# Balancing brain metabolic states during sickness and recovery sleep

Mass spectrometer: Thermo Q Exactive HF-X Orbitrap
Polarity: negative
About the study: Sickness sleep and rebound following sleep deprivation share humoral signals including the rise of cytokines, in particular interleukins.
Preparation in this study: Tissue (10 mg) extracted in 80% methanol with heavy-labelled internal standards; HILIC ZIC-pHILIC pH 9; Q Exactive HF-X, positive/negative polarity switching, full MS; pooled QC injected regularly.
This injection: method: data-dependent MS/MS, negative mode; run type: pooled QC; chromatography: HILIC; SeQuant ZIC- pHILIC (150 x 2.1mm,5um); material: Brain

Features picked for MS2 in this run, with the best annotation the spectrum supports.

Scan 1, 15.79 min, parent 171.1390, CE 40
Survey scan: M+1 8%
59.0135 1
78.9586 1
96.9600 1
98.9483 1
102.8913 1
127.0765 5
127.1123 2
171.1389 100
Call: C10H19O2-; most likely C10H20O2 as [M-H]-. No structure assigned.
Fragment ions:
59.0135: C2H3O2- (C8H16 lost)
127.0765: C7H11O2- (C3H8 lost)
127.1123: C8H15O- (C2H4O lost)
171.1389: C10H19O2- (precursor)

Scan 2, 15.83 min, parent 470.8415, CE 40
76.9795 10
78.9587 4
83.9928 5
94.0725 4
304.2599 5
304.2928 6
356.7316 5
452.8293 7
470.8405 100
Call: No annotation.

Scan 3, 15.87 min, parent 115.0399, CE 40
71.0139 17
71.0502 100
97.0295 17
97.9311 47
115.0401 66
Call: C5H7O3-; most likely C5H8O3 as [M-H]-. No structure assigned.
Fragment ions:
71.0139: C3H3O2- (C2H4O lost)
71.0502: C4H7O- (CO2 lost)
97.0295: C5H5O2- (H2O lost)
115.0401: C5H7O3- (precursor)
Candidates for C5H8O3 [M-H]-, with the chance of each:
5-oxopentanoate, O=CCCCC(=O)O 0.30
Levulinic acid, CC(=O)CCC(=O)O 0.06
2-methylbut-3-eneperoxoic acid, C=CC(C)C(=O)OO 0.06
2-Oxopentanoic acid, CCCC(=O)C(=O)O 0.05
none of these 0.53

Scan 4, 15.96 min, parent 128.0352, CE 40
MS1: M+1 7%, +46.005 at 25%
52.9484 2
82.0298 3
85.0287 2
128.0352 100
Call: The ion is C5H6NO3-.
Fragment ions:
82.0298: C4H4NO- (CH2O2 lost)
85.0287: C4H5O2- (HNCO lost)
128.0352: C5H6NO3- (precursor)

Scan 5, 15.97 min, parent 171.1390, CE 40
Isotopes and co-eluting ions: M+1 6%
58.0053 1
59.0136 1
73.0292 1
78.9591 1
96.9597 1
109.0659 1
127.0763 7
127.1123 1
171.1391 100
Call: The ion is C10H19O2-.
Fragment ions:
59.0136: C2H3O2- (C8H16 lost)
73.0292: C3H5O2- (C7H14 lost)
109.0659: C7H9O- (C3H10O lost)
127.0763: C7H11O2- (C3H8 lost)
127.1123: C8H15O- (C2H4O lost)
171.1391: C10H19O2- (precursor)

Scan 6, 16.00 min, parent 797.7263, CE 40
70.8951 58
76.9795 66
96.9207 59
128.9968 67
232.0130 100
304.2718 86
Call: Unassigned.

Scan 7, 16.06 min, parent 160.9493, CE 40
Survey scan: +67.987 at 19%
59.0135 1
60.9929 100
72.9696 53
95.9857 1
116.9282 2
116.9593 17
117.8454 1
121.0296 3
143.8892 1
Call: Unknown.

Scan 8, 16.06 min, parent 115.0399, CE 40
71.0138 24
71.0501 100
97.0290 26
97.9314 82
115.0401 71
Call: C5H7O3-; most likely C5H8O3 as [M-H]-. No structure assigned.
Fragment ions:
71.0138: C3H3O2- (C2H4O lost)
71.0501: C4H7O- (CO2 lost)
97.0290: C5H5O2- (H2O lost)
115.0401: C5H7O3- (precursor)
Candidates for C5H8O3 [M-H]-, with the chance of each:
5-oxopentanoate, O=CCCCC(=O)O 0.15
4-hydroxypent-2-enoic acid, CC(O)C=CC(=O)O 0.07
3-hydroxypent-3-enoic acid, CC=C(O)CC(=O)O 0.07
none of these 0.71

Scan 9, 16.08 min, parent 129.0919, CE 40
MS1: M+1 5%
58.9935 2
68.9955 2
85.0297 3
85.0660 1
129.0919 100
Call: C7H13O2-; most likely C7H14O2 as [M-H]-. No structure assigned. Class: Fatty Acyls.
Fragment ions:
85.0297: C4H5O2- (C3H8 lost)
85.0660: C5H9O- (C2H4O lost)
129.0919: C7H13O2- (precursor)

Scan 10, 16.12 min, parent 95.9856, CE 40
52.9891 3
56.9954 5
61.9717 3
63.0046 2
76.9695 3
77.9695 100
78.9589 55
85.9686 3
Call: Unassigned.

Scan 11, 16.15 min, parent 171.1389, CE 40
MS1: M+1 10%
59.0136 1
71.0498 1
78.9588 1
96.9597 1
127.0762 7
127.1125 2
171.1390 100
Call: C10H19O2-; most likely C10H20O2 as [M-H]-. No structure assigned.
Fragment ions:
59.0136: C2H3O2- (C8H16 lost)
71.0498: C4H7O- (C6H12O lost)
127.0762: C7H11O2- (C3H8 lost)
127.1125: C8H15O- (C2H4O lost)
171.1390: C10H19O2- (precursor)

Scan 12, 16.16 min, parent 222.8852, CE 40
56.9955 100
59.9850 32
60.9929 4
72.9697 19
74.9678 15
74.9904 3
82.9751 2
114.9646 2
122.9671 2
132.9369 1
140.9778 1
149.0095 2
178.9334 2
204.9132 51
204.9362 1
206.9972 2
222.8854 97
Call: Unassigned.

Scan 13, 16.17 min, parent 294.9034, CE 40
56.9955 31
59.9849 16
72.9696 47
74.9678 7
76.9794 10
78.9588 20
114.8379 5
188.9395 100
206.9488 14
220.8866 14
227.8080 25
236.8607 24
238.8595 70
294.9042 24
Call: Unassigned.

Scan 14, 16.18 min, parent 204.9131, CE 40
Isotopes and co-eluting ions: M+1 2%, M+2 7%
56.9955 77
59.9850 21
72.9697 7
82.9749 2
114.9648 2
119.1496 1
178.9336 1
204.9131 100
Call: Unassigned.

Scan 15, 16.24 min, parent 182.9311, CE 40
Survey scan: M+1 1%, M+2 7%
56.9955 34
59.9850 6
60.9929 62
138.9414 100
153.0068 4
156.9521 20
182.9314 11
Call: No confident match or formula.

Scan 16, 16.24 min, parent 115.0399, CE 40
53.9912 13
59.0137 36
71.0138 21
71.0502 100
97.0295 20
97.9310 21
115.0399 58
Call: C5H7O3-; most likely C5H8O3 as [M-H]-. No structure assigned.
Fragment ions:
59.0137: C2H3O2- (C3H4O lost)
71.0138: C3H3O2- (C2H4O lost)
71.0502: C4H7O- (CO2 lost)
97.0295: C5H5O2- (H2O lost)
115.0399: C5H7O3- (precursor)
Candidates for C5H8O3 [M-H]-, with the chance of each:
5-oxopentanoate, O=CCCCC(=O)O 0.23
none of these 0.77

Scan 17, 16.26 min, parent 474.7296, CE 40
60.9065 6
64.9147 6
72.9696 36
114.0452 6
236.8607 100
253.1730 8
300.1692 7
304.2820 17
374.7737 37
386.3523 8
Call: No annotation.

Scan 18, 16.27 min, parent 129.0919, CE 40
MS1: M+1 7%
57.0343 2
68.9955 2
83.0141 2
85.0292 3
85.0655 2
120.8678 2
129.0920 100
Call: C7H13O2-; most likely C7H14O2 as [M-H]-. No structure assigned.
Fragment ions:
57.0343: C3H5O- (C4H8O lost)
85.0292: C4H5O2- (C3H8 lost)
85.0655: C5H9O- (C2H4O lost)
129.0920: C7H13O2- (precursor)
Candidates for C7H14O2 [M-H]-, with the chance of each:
2,2-Dimethylpentanoic acid, CCCC(C)(C)C(=O)O 0.16
2-Ethyl-2-methylbutanoic acid, CCC(C)(CC)C(=O)O 0.09
3,4-dimethyl valeric acid, CC(C)C(C)CC(=O)O 0.07
CCCC(C)CC(=O)O 0.05
2,2,3-trimethylbutanoic acid, CC(C)C(C)(C)C(=O)O 0.05
none of these 0.58
